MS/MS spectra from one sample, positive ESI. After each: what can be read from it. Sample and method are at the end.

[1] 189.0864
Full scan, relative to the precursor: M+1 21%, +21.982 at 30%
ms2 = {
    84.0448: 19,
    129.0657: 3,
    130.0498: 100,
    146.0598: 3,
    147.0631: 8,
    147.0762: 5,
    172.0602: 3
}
[M+H]+, C7H12N2O4, CC(=O)NC(CCC(N)=O)C(=O)O, Aceglutamide [level 2]. Observed at 289 s. Collision energy 35.
Peak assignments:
84.0448 C4H6NO+
129.0657 C5H9N2O2+ loss of C2H4O2
130.0498 C5H8NO3+ loss of C2H5NO
147.0762 C5H11N2O3+ loss of C2H2O
172.0602 C7H10NO4+ loss of NH3

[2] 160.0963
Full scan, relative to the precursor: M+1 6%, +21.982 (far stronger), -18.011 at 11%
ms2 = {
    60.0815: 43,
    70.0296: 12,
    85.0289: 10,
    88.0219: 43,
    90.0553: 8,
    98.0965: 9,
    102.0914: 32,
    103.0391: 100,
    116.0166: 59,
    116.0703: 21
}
The ion is C7H14NO3+. Observed at 347 s. Collision energy 35.
Peak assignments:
60.0815 C3H10N+
70.0296 C3H4NO+ loss of C4H10O2
85.0289 C4H5O2+ loss of C3H9NO
90.0553 C3H8NO2+ loss of C4H6O
98.0965 C6H12N+ loss of CH2O3
102.0914 C5H12NO+ loss of C2H2O2
103.0391 C4H7O3+ loss of C3H7N
116.0703 C5H10NO2+ loss of C2H4O

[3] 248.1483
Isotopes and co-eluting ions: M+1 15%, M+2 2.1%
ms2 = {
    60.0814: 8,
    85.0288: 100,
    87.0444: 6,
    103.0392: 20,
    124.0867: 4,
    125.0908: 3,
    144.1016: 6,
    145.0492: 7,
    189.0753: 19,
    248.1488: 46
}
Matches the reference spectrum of CAR 4:0;O: C11H21NO5, ion [M+H]+. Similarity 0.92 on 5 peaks. Observed at 304 s. Collision energy 35.
Peak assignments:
60.0814 C3H10N+
85.0288 C4H5O2+
103.0392 C4H7O3+
144.1016 C7H14NO2+
189.0753 C8H13O5+ loss of C3H9N
248.1488 C11H22NO5+ precursor

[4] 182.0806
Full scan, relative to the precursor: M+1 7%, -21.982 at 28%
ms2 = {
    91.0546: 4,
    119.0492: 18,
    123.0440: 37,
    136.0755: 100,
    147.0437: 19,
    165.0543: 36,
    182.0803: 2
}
Neutral formula C9H11NO3 ([M+H]+); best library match Tyrosine, SMILES NC(Cc1ccc(O)cc1)C(=O)O. Observed at 344 s. Collision energy 35.
Peak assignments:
91.0546 C7H7+ loss of C2H5NO3
119.0492 C8H7O+ loss of CH5NO2
123.0440 C7H7O2+ loss of C2H5NO
136.0755 C8H10NO+ loss of CH2O2
147.0437 C9H7O2+ loss of H2O + NH3
165.0543 C9H9O3+ loss of NH3
182.0803 C9H12NO3+ precursor

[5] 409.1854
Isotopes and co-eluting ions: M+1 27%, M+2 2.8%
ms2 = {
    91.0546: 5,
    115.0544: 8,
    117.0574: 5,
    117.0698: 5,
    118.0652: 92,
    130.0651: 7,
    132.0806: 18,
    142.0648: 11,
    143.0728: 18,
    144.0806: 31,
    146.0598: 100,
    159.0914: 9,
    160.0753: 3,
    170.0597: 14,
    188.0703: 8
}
The ion is C22H25N4O4+. Observed at 301 s. Collision energy 70.
Ranked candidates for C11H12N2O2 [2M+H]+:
Tryptophan, NC(Cc1c[nH]c2ccccc12)C(=O)O 0.30
something else 0.70
Peak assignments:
91.0546 C7H7+
115.0544 C9H7+
117.0698 C9H9+
118.0652 C8H8N+
130.0651 C9H8N+
132.0806 C9H10N+
142.0648 C10H8N+
143.0728 C10H9N+•
144.0806 C10H10N+
146.0598 C9H8NO+
159.0914 C10H11N2+
170.0597 C11H8NO+
188.0703 C11H10NO2+

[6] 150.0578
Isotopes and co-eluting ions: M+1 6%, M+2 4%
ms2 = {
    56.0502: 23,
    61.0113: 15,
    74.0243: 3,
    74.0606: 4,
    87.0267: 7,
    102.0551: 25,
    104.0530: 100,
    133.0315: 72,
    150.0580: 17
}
Methionine, C5H11NO2S, [M+H]+, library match (level 2). SMILES C(N)(CCSC)C(=O)O. Observed at 298 s. Collision energy 35.
Peak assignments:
56.0502 C3H6N+ loss of C2H6O2S
61.0113 C2H5S+ loss of C3H7NO2
74.0243 C2H4NO2+ loss of C3H8S
74.0606 C3H8NO+ loss of C2H4OS
87.0267 C4H7S+ loss of CH5NO2
102.0551 C4H8NO2+ loss of CH4S
104.0530 C4H10NS+ loss of CH2O2
133.0315 C5H9O2S+ loss of NH3
150.0580 C5H12NO2S+ precursor

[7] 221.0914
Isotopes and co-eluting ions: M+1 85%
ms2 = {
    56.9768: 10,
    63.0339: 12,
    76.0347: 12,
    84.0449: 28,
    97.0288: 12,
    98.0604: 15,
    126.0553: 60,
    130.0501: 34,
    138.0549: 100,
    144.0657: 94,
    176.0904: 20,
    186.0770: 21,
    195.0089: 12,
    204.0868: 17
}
Not annotated. Observed at 301 s. Collision energy 35.

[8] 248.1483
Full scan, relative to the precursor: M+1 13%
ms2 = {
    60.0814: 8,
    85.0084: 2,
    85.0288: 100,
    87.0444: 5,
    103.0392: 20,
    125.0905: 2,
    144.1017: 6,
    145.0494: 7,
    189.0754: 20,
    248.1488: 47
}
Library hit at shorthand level: CAR 4:0;O | C11H21NO5 | [M+H]+. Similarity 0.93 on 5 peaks. Observed at 279 s. Collision energy 35.
Peak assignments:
60.0814 C3H10N+
85.0288 C4H5O2+
103.0392 C4H7O3+
144.1017 C7H14NO2+
189.0754 C8H13O5+ loss of C3H9N
248.1488 C11H22NO5+ precursor

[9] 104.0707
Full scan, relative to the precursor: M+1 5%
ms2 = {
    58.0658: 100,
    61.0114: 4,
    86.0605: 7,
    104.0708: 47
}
C4H10NO2+; most likely C4H9NO2 as [M+H]+. No structure assigned. Observed at 316 s. Collision energy 35.
Ranked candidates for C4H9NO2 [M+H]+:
2-aminobutyric acid, CCC(N)C(=O)O 0.08
3-aminoisobutanoic acid, CC(CN)C(=O)O 0.05
N-Methyl-alanine, CNC(C)C(=O)O 0.04
something else 0.83
Peak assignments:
58.0658 C3H8N+ loss of CH2O2
86.0605 C4H8NO+ loss of H2O
104.0708 C4H10NO2+ precursor

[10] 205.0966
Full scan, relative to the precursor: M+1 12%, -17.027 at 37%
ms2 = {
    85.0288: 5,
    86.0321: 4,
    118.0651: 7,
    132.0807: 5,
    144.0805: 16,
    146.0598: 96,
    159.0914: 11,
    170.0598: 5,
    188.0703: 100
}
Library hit: Tryptophan; C11H12N2O2; [M+H]+; NC(Cc1c[nH]c2ccccc12)C(=O)O. Ambiguous: O=C(O)CNCc1c[nH]c2ccccc12 fits too. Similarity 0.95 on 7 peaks. Observed at 325 s. Collision energy 35.
Peak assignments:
118.0651 C8H8N+ loss of C3H5NO2
132.0807 C9H10N+ loss of C2H3NO2
144.0805 C10H10N+ loss of CH3NO2
146.0598 C9H8NO+ loss of C2H5NO
159.0914 C10H11N2+ loss of CH2O2
170.0598 C11H8NO+ loss of H2O + NH3
188.0703 C11H10NO2+ loss of NH3

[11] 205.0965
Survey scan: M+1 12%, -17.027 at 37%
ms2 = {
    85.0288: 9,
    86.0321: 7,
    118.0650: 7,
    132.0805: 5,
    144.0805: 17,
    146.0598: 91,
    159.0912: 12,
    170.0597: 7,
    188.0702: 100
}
[M+H]+ of Tryptophan (C11H12N2O2); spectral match. NC(Cc1c[nH]c2ccccc12)C(=O)O The isomer O=C(O)CNCc1c[nH]c2ccccc12 fits about as well. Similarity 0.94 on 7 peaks. Observed at 295 s. Collision energy 35.
Peak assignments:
118.0650 C8H8N+ loss of C3H5NO2
132.0805 C9H10N+ loss of C2H3NO2
144.0805 C10H10N+ loss of CH3NO2
146.0598 C9H8NO+ loss of C2H5NO
159.0912 C10H11N2+ loss of CH2O2
170.0597 C11H8NO+ loss of H2O + NH3
188.0702 C11H10NO2+ loss of NH3

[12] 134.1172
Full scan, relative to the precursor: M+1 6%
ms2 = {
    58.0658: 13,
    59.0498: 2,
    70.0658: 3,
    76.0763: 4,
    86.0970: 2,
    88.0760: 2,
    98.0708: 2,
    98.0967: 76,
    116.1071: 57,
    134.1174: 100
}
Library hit: Diisopropanolamine; C6H15NO2; [M+H]+; CC(O)CNCC(C)O. A positional isomer or stereoisomer could give the same spectrum. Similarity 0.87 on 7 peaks. Observed at 335 s. Collision energy 35.
Peak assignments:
58.0658 C3H8N+ loss of C3H8O2
59.0498 C3H7O+ loss of C3H9NO
70.0658 C4H8N+ loss of C2H8O2
98.0967 C6H12N+ loss of 2 H2O
116.1071 C6H14NO+ loss of H2O
134.1174 C6H16NO2+ precursor

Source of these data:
Species: Mus musculus
Mass spectrometer: Thermo Q Exactive Orbitrap
Study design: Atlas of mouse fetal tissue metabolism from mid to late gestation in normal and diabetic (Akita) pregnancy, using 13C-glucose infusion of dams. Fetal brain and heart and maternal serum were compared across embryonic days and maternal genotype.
Sample metadata: genotype: wild type dam; time: embryonic day 15; material: maternal serum; treatment: 13C-glucose infusion of dam for 3 hours; health: normal pregnancy (euglycemic)
Dataset: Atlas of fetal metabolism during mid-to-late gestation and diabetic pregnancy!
